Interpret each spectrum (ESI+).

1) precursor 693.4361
strong (>30%): 301.2165 [C20H29O2+]
medium (5-30%): 219.1380 [C14H19O2+] 205.1223 [C13H17O2+] 302.2198 231.1382 [C15H19O2+] 259.1693 [C17H23O2+]
weak (<5%): 220.1413
Composition C42H61O8+; not identified further. Confidence 0.97. Elutes at 444 s.
Structure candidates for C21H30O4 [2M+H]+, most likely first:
COc1c(C(C)C)cc2c(c1O)C1(C(=O)O)CCCC(C)(C)C1CC2: 0.23
COc1c(O)c(C(C)C)cc2c1C1(C(=O)O)CCCC(C)(C)C1CC2: 0.18
12-Hydroxy-11-methoxy-8,11,13-abietatrien-20-oic acid, CCCc1cc2c(c(OC)c1O)C1(C(=O)O)CCCC(C)(C)C1CC2: 0.16
COC(=O)C12CCCC(C)(C)C1CCc1cc(C(C)C)c(O)c(O)c12: 0.08
COc1c(C(C)C)cc2c(c1O)C1(C)CCCC(C)(C(=O)O)C1CC2: 0.03
other: 0.32

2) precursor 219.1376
strong (>30%): 162.0677 [C10H10O2+•] 145.0646 [C10H9O+ loss of C4H10O] 117.0700 [C9H9+] 189.0903 [C12H13O2+ loss of C2H6]
medium (5-30%): 144.0568 [C10H8O+•] 219.1384 [C14H19O2+ precursor] 161.0590 [C10H9O2+ loss of C4H10] 177.0906 [C11H13O2+ loss of C3H6] 115.0542 [C9H7+] 176.0835 [C11H12O2+•] 116.0617 [C9H8+•] 143.0490 163.0715 128.0621 171.0802 [C12H11O+ loss of C2H8O] 143.0860 [C11H11+ loss of C3H8O2] 147.0434 [C9H7O2+ loss of C5H12] 204.1148 155.0601 175.0752 [C11H11O2+ loss of C3H8] 129.0697 [C10H9+ loss of C4H10O2] 118.0725 146.0692
weak (<5%): 190.0941
Composition C14H19O2+; not identified further. Confidence 0.99. Elutes at 445 s.

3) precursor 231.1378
strong (>30%): 201.0916 [C13H13O2+ loss of C2H6] 129.0690 [C10H9+] 174.0674 [C11H10O2+•] 157.0643 [C11H9O+ loss of C4H10O] 231.1380 [C15H19O2+ precursor] 128.0605 155.0866
medium (5-30%): 216.1145 [C14H16O2+•] 173.0580 145.0642 [C10H9O+ loss of C5H10O] 188.0853 183.0805 [C13H11O+ loss of C2H8O] 198.1038 [C14H14O+•] 175.0709 189.0903 [C12H13O2+ loss of C3H6] 202.0939 156.0526 143.0851 [C11H11+ loss of C4H8O2] 161.0569 159.0795 [C11H11O+ loss of C4H8O] 197.0957 [C14H13O+ loss of CH6O] 187.0724 147.0391 171.1190 173.0962 [C12H13O+ loss of C3H6O] 105.0697 [C8H9+] 156.0961 187.1101
Composition C15H19O2+; not identified further. Confidence 1.00. Elutes at 449 s.

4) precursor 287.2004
strong (>30%): 191.1058 [C12H15O2+ loss of C7H12] 217.1225 [C14H17O2+ loss of C5H10] 285.1842 229.1210 243.1375 [C16H19O2+ loss of C3H8] 215.1075 205.1227 [C13H17O2+ loss of C6H10]
medium (5-30%): 149.0593 [C9H9O2+] 201.0901 [C13H13O2+ loss of C6H14] 163.0738 242.1308 192.1108 145.0643 [C10H9O+] 203.1055 [C13H15O2+ loss of C6H12] 230.1273 165.0904 [C10H13O2+] 157.0636 [C11H9O+] 173.0585 227.1084 187.0754 [C12H11O2+] 231.1380 [C15H19O2+ loss of C4H8] 244.1418 202.0981 175.0749 [C11H11O2+] 131.0490 [C9H7O+] 218.1266 179.1049 216.1090
Composition C19H27O2+; not identified further. Confidence 1.00. Elutes at 473 s.

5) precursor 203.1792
strong (>30%): 105.0695 [C8H9+ loss of C7H14] 147.1174 [C11H15+ loss of C4H8] 119.0849 [C9H11+ loss of C6H12] 133.0998 131.0860 [C10H11+ loss of C5H12] 91.0551 [C7H7+]
medium (5-30%): 145.1011 [C11H13+ loss of C4H10] 93.0711 121.1015 [C9H13+ loss of C6H10] 107.0852 [C8H11+ loss of C7H12] 79.0540 [C6H7+] 132.0921 129.0685 103.0555 118.0773 [C9H10+•] 117.0696 [C9H9+ loss of C6H14] 95.0836 109.0994 161.1293 162.1378 92.0567 159.1166 [C12H15+ loss of C3H8] 81.0676 135.1178 145.0622 120.0875
weak (<5%): 130.0770 146.0359
Composition C15H23+; not identified further. Confidence 1.00. Elutes at 476 s.

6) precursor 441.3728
strong (>30%): 133.1010 [C10H13+] 203.1794 [C15H23+] 175.1479 [C13H19+] 327.2675 [C23H35O+] 189.1627 [C14H21+] 121.1013 [C9H13+] 147.1167 [C11H15+] 161.1314 [C12H17+] 135.1167 [C10H15+] 163.1477 [C12H19+] 109.1012 [C8H13+] 215.1801 [C16H23+] 149.1322 [C11H17+] 187.1477 [C14H19+] 107.0855 [C8H11+] 123.1161 [C9H15+] 173.1306 159.1167 [C12H15+] 423.3613 [C30H47O+ loss of H2O] 95.0861 [C7H11+] 201.1663 339.2691 [C24H35O+] 119.0856 [C9H11+] 217.1959 233.1892 [C16H25O+] 229.1956 [C17H25+]
medium (5-30%): 177.1621 191.1787 [C14H23+]
Composition C30H49O2+; not identified further. Class: Prenol lipids. Confidence 1.00. Elutes at 487 s.

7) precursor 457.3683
strong (>30%): 203.1790 [C15H23+] 411.3615 [C29H47O+ loss of CH2O2] 163.1476 [C12H19+] 189.1626 [C14H21+] 149.1329 [C11H17+] 191.1795 [C14H23+] 95.0853 [C7H11+] 177.1638 [C13H21+] 109.1009 [C8H13+] 412.3659 121.1007 [C9H13+] 119.0851 [C9H11+] 135.1162 [C10H15+] 161.1311
medium (5-30%): 231.2110 [C17H27+] 297.2599 123.0417 237.1110 175.1488 [C13H19+] 267.1195 201.1625 107.0850 [C8H11+] 179.0667 137.0569 81.0703 [C6H9+] 217.1944 [C16H25+] 197.0770 181.0835
Ion C30H49O3+, likely [M+H]+ of C30H48O3; structure open. Class: Prenol lipids. Confidence 0.93. Elutes at 497 s.
Structure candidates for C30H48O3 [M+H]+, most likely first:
Oleanolic acid, CC1(C)CCC2(C(=O)O)CCC3(C)C(=CCC4C5(C)CCC(O)C(C)(C)C5CCC43C)C2C1: 0.30
Ursolic acid, CC1CCC2(C(=O)O)CCC3(C)C(=CCC4C5(C)CCC(O)C(C)(C)C5CCC43C)C2C1C: 0.15
CC(C)=C1CCC2(C(=O)O)CCC3(C)C(CCC4C5(C)CCC(O)C(C)(C)C5CCC43C)C12: 0.08
28-oxoallobetulin, CC1(C)CCC23CCC4(C)C(CCC5C6(C)CCC(O)C(C)(C)C6CCC54C)C2C1OC3=O: 0.04
Maprounic acid, CC1(C)CCC2(C(=O)O)CC=C3C(C)(CCC4C3(C)CCC3C(C)(C)C(O)CCC43C)C2C1: 0.03
other: 0.40

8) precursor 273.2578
strong (>30%): 163.1479 [C12H19+] 107.0852 [C8H11+]
medium (5-30%): 149.1322 [C11H17+] 121.1008 [C9H13+] 135.1168 [C10H15+] 109.1008 [C8H13+] 191.1791 [C14H23+ loss of C6H10] 95.0855 [C7H11+] 93.0699 [C7H9+] 81.0698 [C6H9+] 161.1323 [C12H17+] 147.1164 [C11H15+] 119.0854 [C9H11+] 164.1511 133.1007 [C10H13+] 105.0703 [C8H9+] 175.1470 [C13H19+ loss of C7H14] 123.1166 [C9H15+] 203.1791 [C15H23+ loss of C5H10] 273.2572 [C20H33+ precursor] 177.1640 [C13H21+ loss of C7H12] 189.1633 [C14H21+ loss of C6H12] 217.1962
weak (<5%): 79.0543 [C6H7+] 91.0544 [C7H7+]
Composition C20H33+; not identified further. Confidence 1.00. Elutes at 520 s.

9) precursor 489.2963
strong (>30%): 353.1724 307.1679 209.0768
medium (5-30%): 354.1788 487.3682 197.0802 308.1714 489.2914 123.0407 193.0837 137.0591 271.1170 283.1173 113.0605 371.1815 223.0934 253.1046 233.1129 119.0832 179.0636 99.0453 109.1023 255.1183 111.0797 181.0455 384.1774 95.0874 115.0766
No annotation. Elutes at 561 s.

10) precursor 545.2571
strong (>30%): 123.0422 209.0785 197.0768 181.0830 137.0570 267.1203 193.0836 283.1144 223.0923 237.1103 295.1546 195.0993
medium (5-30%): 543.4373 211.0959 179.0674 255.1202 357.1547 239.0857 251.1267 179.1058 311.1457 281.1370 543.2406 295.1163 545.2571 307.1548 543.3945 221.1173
Unassigned. Elutes at 775 s.

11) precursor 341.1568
strong (>30%): 209.0782 [C9H14NaO4+] 341.1587 [C15H26NaO7+ precursor] 123.0418 [C5H8NaO2+]
medium (5-30%): 193.0836 [C9H14NaO3+] 137.0581 [C6H10NaO2+] 265.1046 [C12H18NaO5+ loss of C3H8O2] 183.0594 223.0939 [C10H16NaO4+] 181.0820 339.1394 121.0632 [C6H10NaO+] 195.0986 [C9H16NaO3+] 163.0748 [C10H11O2+] 210.0817 237.1102 [C11H18NaO4+] 251.1281 [C14H19O4+ loss of CH7NaO3] 179.1030 211.0929 [C9H16NaO4+] 138.0629 164.0785 225.0746 205.0832 [C10H14NaO3+] 281.0997 [C12H18NaO6+ loss of C3H8O] 165.0534 177.0889 [C9H14NaO2+] 109.1015 [C8H13+] 125.0203 [C4H6NaO3+] 97.0647 [C6H9O+]
Composition C15H26NaO7+; not identified further. This ion alone may not settle the call. Confidence 0.92. Elutes at 782 s.

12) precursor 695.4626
strong (>30%): 597.4851 [C37H66NaO4+ loss of H3PO4] 575.5027 [C35H68NaO4+] 695.4600 [C37H69NaO8P+ precursor] 576.5067 598.4886
medium (5-30%): 120.9662 601.5195 599.5082 123.0425 [C5H8NaO2+] 263.2367 [C18H31O+] 239.2357 [C16H31O+] 237.1091 [C11H18NaO4+] 193.0820 137.0561 577.5091 209.0793 353.1595 109.1018 [C8H13+] 595.4683 123.1170 [C9H15+]
weak (<5%): 351.1782 600.4975 235.1314 281.1361 [C13H22NaO5+] 197.0777 [C8H14NaO4+] 121.1011 [C9H13+] 223.0937 [C10H16NaO4+] 283.1146
Ion C37H69NaO8P+, likely [M+Na]+ of C37H69O8P; structure open. Class: Glycerophospholipids. Confidence 0.94. Elutes at 788 s.

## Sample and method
Source given for the study: food metagenome
Mass spectrometer: maXis
Preparation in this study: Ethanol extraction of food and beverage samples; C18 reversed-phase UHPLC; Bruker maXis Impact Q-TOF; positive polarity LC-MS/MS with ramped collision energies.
Extract: ethanol
Method: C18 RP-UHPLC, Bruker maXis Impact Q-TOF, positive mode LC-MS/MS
Material: food and beverage
Project: Global Foodomics dataset 3500
